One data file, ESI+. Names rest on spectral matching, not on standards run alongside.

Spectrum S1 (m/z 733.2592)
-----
[367.133, 100]
[160.043, 76] = C6H10NO2S+
[217.065, 23]
[335.107, 23]
[90.055, 9] = C3H8NO2+
[176.070, 5] = C10H10NO2+
[116.072, 4]
-----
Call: The ion is C34H45N4O10S2+. Class: Carboxylic acids and derivatives. (p = 0.97). Retention 6.9 min.

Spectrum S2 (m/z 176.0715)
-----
[176.071, 100] = C10H10NO2+ (precursor)
[91.055, 38] = C7H7+ (loss of C3H3NO2)
[98.024, 22] = C4H4NO2+ (loss of C6H6)
[103.054, 3] = C8H7+ (loss of C2H3NO2)
-----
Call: The ion is C10H10NO2+. Possibly formed in the source. (p = 1.00). Retention 6.9 min.

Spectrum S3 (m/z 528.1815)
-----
[353.117, 100] = C16H21N2O5S+ (loss of C10H9NO2)
[160.043, 73] = C6H10NO2S+
[174.059, 53] = C7H12NO2S+
[128.053, 41] = C6H10NS+
[309.127, 37]
[91.055, 11] = C7H7+
[217.065, 11]
[177.103, 11] = C10H13N2O+
[114.038, 9] = C5H8NS+
[136.076, 9] = C8H10NO+
-----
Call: C26H30N3O7S+; most likely C26H29N3O7S as [M+H]+. No structure assigned. (p = 0.95). Retention 6.9 min.
Chance of each structure for C26H29N3O7S [M+H]+: CC1(C)SC(C(NC(=O)Cc2ccccc2)C(=O)O)N(C(=O)CNC(=O)Cc2ccccc2)C1C(=O)O: 19%; not listed: 81%

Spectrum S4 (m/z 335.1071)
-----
[160.043, 100] = C6H10NO2S+ (loss of C10H9NO2)
[176.071, 87] = C10H10NO2+ (loss of C6H9NO2S)
[114.038, 50] = C5H8NS+
[91.054, 20] = C7H7+ benzyl/tropylium
[189.070, 10]
[177.074, 9]
[98.024, 8] = C4H4NO2+
[161.046, 7]
[335.106, 5] = C16H19N2O4S+ (precursor)
[87.027, 4] = C4H7S+
-----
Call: Neutral formula C16H18N2O4S ([M+H]+); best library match Penicillin G, SMILES C1(C(=O)O)N2C(=O)C(NC(=O)Cc3ccccc3)C2SC1(C)C. Possibly an in-source product of S1. Retention 6.9 min.

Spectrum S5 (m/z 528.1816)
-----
[353.117, 100]
[160.043, 76] = C6H10NO2S+
[174.059, 53] = C7H12NO2S+
[309.127, 37]
[128.053, 36] = C6H10NS+
[217.065, 11]
[91.055, 11] = C7H7+
[114.038, 10] = C5H8NS+
[177.103, 10] = C10H13N2O+
[136.076, 9] = C8H10NO+
-----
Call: C26H30N3O7S+; most likely C26H29N3O7S as [M+H]+. No structure assigned. (p = 0.95). Retention 6.9 min.
Chance of each structure for C26H29N3O7S [M+H]+: CC1(C)SC(C(NC(=O)Cc2ccccc2)C(=O)O)N(C(=O)CNC(=O)Cc2ccccc2)C1C(=O)O: 19%; not listed: 81%

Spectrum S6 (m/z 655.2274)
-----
[159.092, 100] = C10H11N2+
[655.226, 39] = C29H32FN8O9+ (precursor)
[160.095, 11]
[323.089, 11]
[127.051, 10] = C5H7N2O2+
[213.139, 6] = C14H17N2+
[257.129, 5] = C15H17N2O2+
-----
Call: C29H32FN8O9+ fits the precursor and fragments; [M+H]+ of C29H31FN8O9. Structure not assigned. Retention 6.9 min.

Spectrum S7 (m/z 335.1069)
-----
[160.043, 100] = C6H10NO2S+ (loss of C10H9NO2)
[176.071, 87] = C10H10NO2+ (loss of C6H9NO2S)
[114.037, 51] = C5H8NS+
[91.054, 19] = C7H7+ benzyl/tropylium
[189.070, 9]
[177.074, 9]
[98.024, 8] = C4H4NO2+
[161.046, 7]
[335.106, 5] = C16H19N2O4S+ (precursor)
[87.027, 4] = C4H7S+
-----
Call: [M+H]+, C16H18N2O4S, CC1(C)SC2C(NC(=O)Cc3ccccc3)C(=O)N2C1C(=O)O, Penicillin G [level 2]. Retention 6.9 min.

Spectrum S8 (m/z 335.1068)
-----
[160.043, 100] = C6H10NO2S+ (loss of C10H9NO2)
[176.071, 84] = C10H10NO2+ (loss of C6H9NO2S)
[114.038, 55] = C5H8NS+
[91.055, 20] = C7H7+ benzyl/tropylium
[189.070, 10]
[177.074, 9]
[98.024, 8] = C4H4NO2+
[161.046, 7]
[335.106, 6] = C16H19N2O4S+ (precursor)
[87.026, 4] = C4H7S+
-----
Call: Penicillin G, C16H18N2O4S, [M+H]+, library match (level 2). SMILES C1(NC(=O)Cc2ccccc2)C(=O)N2C1SC(C)(C)C2C(=O)O. Retention 7.0 min.

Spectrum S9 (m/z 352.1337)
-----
[160.043, 100] = C6H10NO2S+ (loss of C10H12N2O2)
[176.071, 72] = C10H10NO2+ (loss of C6H12N2O2S)
[114.038, 32] = C5H8NS+
[91.055, 14] = C7H7+ benzyl/tropylium
[261.023, 11]
[335.106, 11]
[273.093, 8]
[189.070, 7]
[98.024, 5] = C4H4NO2+
[128.054, 5]
-----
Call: [M+NH4]+, C16H18N2O4S, c1cccc(CC(=O)NC2C(=O)N3C2SC(C)(C)C3C(=O)O)c1, Penicillin G [level 2]. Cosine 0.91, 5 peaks. Retention 7.1 min.

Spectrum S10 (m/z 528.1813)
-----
[160.043, 100] = C6H10NO2S+
[353.117, 88] = C16H21N2O5S+ (loss of C10H9NO2)
[174.059, 63] = C7H12NO2S+
[128.053, 55] = C6H10NS+
[309.127, 34]
[114.038, 20] = C5H8NS+
[91.055, 19] = C7H7+
[176.071, 13] = C10H10NO2+
[136.076, 13] = C8H10NO+
[217.064, 12] = C8H13N2O3S+
-----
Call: C26H30N3O7S+; most likely C26H29N3O7S as [M+H]+. No structure assigned. Class: Peptidomimetics. (p = 0.95). Retention 7.1 min.
Chance of each structure for C26H29N3O7S [M+H]+: CC1(C)SC(C(NC(=O)Cc2ccccc2)C(=O)O)N(C(=O)CNC(=O)Cc2ccccc2)C1C(=O)O: 19%; not listed: 81%

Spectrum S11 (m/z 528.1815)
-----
[353.116, 100] = C16H21N2O5S+ (loss of C10H9NO2)
[160.043, 92] = C6H10NO2S+
[174.059, 49] = C7H12NO2S+
[128.053, 41] = C6H10NS+
[309.128, 37]
[91.055, 12] = C7H7+
[217.065, 12]
[177.103, 12] = C10H13N2O+
[136.076, 11] = C8H10NO+
[114.038, 10] = C5H8NS+
-----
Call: C26H30N3O7S+; most likely C26H29N3O7S as [M+H]+. No structure assigned. Class: Peptidomimetics. (p = 0.95). Retention 7.2 min.
Chance of each structure for C26H29N3O7S [M+H]+: CC1(C)SC(C(NC(=O)Cc2ccccc2)C(=O)O)N(C(=O)CNC(=O)Cc2ccccc2)C1C(=O)O: 19%; not listed: 81%

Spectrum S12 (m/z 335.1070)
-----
[160.043, 100] = C6H10NO2S+ (loss of C10H9NO2)
[176.071, 82] = C10H10NO2+ (loss of C6H9NO2S)
[114.038, 56] = C5H8NS+
[91.055, 26] = C7H7+ benzyl/tropylium
[98.024, 10] = C4H4NO2+
[189.070, 9]
[335.107, 9] = C16H19N2O4S+ (precursor)
[217.065, 4]
-----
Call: [M+H]+ of Penicillin G (C16H18N2O4S); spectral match. CC1(C)SC2C(NC(=O)Cc3ccccc3)C(=O)N2C1C(=O)O. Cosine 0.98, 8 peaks. Retention 7.2 min.

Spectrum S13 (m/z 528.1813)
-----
[353.117, 100] = C16H21N2O5S+ (loss of C10H9NO2)
[160.043, 86] = C6H10NO2S+
[174.059, 54] = C7H12NO2S+
[309.127, 41] = C15H21N2O3S+
[128.053, 38] = C6H10NS+
[91.055, 14] = C7H7+
[217.064, 11] = C8H13N2O3S+
[177.103, 11] = C10H13N2O+
[114.038, 10] = C5H8NS+
[176.072, 10] = C10H10NO2+
-----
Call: C26H30N3O7S+; most likely C26H29N3O7S as [M+H]+. No structure assigned. (p = 0.95). Retention 7.2 min.
Chance of each structure for C26H29N3O7S [M+H]+: CC1(C)SC(C(NC(=O)Cc2ccccc2)C(=O)O)N(C(=O)CNC(=O)Cc2ccccc2)C1C(=O)O: 19%; not listed: 81%

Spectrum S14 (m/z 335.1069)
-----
[160.043, 100] = C6H10NO2S+ (loss of C10H9NO2)
[176.071, 84] = C10H10NO2+ (loss of C6H9NO2S)
[114.038, 56] = C5H8NS+
[91.055, 27] = C7H7+ benzyl/tropylium
[335.107, 10] = C16H19N2O4S+ (precursor)
[189.070, 9]
[98.024, 9] = C4H4NO2+
[217.066, 3]
-----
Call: Neutral formula C16H18N2O4S ([M+H]+); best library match Penicillin G, SMILES CC1(C)SC2C(NC(=O)Cc3ccccc3)C(=O)N2C1C(=O)O. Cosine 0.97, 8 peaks. Retention 7.2 min.

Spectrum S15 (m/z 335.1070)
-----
[160.043, 100] = C6H10NO2S+ (loss of C10H9NO2)
[176.071, 86] = C10H10NO2+ (loss of C6H9NO2S)
[114.038, 58] = C5H8NS+
[91.055, 30] = C7H7+ benzyl/tropylium
[189.070, 10]
[98.024, 9] = C4H4NO2+
[335.107, 8] = C16H19N2O4S+ (precursor)
[136.076, 4]
[115.040, 3]
[217.064, 3]
-----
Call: [M+H]+ of Penicillin G (C16H18N2O4S); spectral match. CC1(C)SC2C(NC(=O)Cc3ccccc3)C(=O)N2C1C(=O)O. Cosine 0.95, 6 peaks. Retention 7.2 min.

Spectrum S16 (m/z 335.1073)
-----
[160.043, 100] = C6H10NO2S+ (loss of C10H9NO2)
[176.071, 84] = C10H10NO2+ (loss of C6H9NO2S)
[114.038, 57] = C5H8NS+
[91.055, 57] = C7H7+ benzyl/tropylium
[136.076, 28]
[84.045, 13]
[201.103, 13]
[335.106, 11] = C16H19N2O4S+ (precursor)
[189.070, 10]
[98.024, 9] = C4H4NO2+
-----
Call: Neutral formula C16H18N2O4S ([M+H]+); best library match Penicillin G, SMILES CC1(C)SC2C(NC(=O)Cc3ccccc3)C(=O)N2C1C(=O)O. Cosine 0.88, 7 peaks. Retention 7.4 min.

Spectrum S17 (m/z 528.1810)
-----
[160.043, 100] = C6H10NO2S+
[353.117, 66]
[174.059, 49] = C7H12NO2S+
[128.054, 42] = C6H10NS+
[309.127, 29]
[91.055, 17] = C7H7+
[114.038, 15] = C5H8NS+
[176.071, 12] = C10H10NO2+
[217.065, 10]
[136.076, 10] = C8H10NO+
-----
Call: C26H30N3O7S+; most likely C26H29N3O7S as [M+H]+. No structure assigned. (p = 0.94). Retention 7.4 min.
Chance of each structure for C26H29N3O7S [M+H]+: CC1(C)SC(C(NC(=O)Cc2ccccc2)C(=O)O)N(C(=O)CNC(=O)Cc2ccccc2)C1C(=O)O: 19%; not listed: 81%

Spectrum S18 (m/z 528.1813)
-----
[160.043, 100] = C6H10NO2S+
[353.117, 73]
[174.059, 51] = C7H12NO2S+
[128.053, 45] = C6H10NS+
[309.127, 29]
[91.055, 22] = C7H7+
[114.038, 16] = C5H8NS+
[217.065, 13]
[176.071, 13] = C10H10NO2+
[172.044, 12] = C7H10NO2S+
-----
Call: C26H30N3O7S+; most likely C26H29N3O7S as [M+H]+. No structure assigned. (p = 0.94). Retention 7.4 min.
Chance of each structure for C26H29N3O7S [M+H]+: CC1(C)SC(C(NC(=O)Cc2ccccc2)C(=O)O)N(C(=O)CNC(=O)Cc2ccccc2)C1C(=O)O: 19%; not listed: 81%

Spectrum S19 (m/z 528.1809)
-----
[160.043, 100] = C6H10NO2S+
[353.117, 75] = C16H21N2O5S+ (loss of C10H9NO2)
[174.059, 59] = C7H12NO2S+
[128.053, 46] = C6H10NS+
[309.127, 32] = C15H21N2O3S+
[114.038, 17] = C5H8NS+
[91.055, 17] = C7H7+
[177.103, 12] = C10H13N2O+
[176.070, 11] = C10H10NO2+
[217.064, 11] = C8H13N2O3S+
-----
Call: C26H30N3O7S+; most likely C26H29N3O7S as [M+H]+. No structure assigned. Class: Peptidomimetics. (p = 0.94). Retention 7.4 min.
Chance of each structure for C26H29N3O7S [M+H]+: CC1(C)SC(C(NC(=O)Cc2ccccc2)C(=O)O)N(C(=O)CNC(=O)Cc2ccccc2)C1C(=O)O: 19%; not listed: 81%

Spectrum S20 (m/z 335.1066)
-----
[160.043, 100] = C6H10NO2S+ (loss of C10H9NO2)
[176.071, 90] = C10H10NO2+ (loss of C6H9NO2S)
[114.037, 48] = C5H8NS+
[91.054, 34] = C7H7+ benzyl/tropylium
[335.106, 23] = C16H19N2O4S+ (precursor)
[217.065, 19]
[136.076, 12]
[189.069, 8] = C7H13N2O2S+ (loss of C9H6O2)
[84.045, 5]
-----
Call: C16H18N2O4S, seen as [M+H]+. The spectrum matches Penicillin G, CC1(C)SC2C(NC(=O)Cc3ccccc3)C(=O)N2C1C(=O)O (MSI level 2). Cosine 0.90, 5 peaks. Retention 7.4 min.

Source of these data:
Organism: Mus musculus
MS platform: impact II
Preparation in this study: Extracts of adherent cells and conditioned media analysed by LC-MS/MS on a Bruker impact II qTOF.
Material: conditioned medium
Strain: RAW264.7
Dose: MOI 200
Time: 3 h post exposure
Treatment: exposed to B. thailandensis
Title: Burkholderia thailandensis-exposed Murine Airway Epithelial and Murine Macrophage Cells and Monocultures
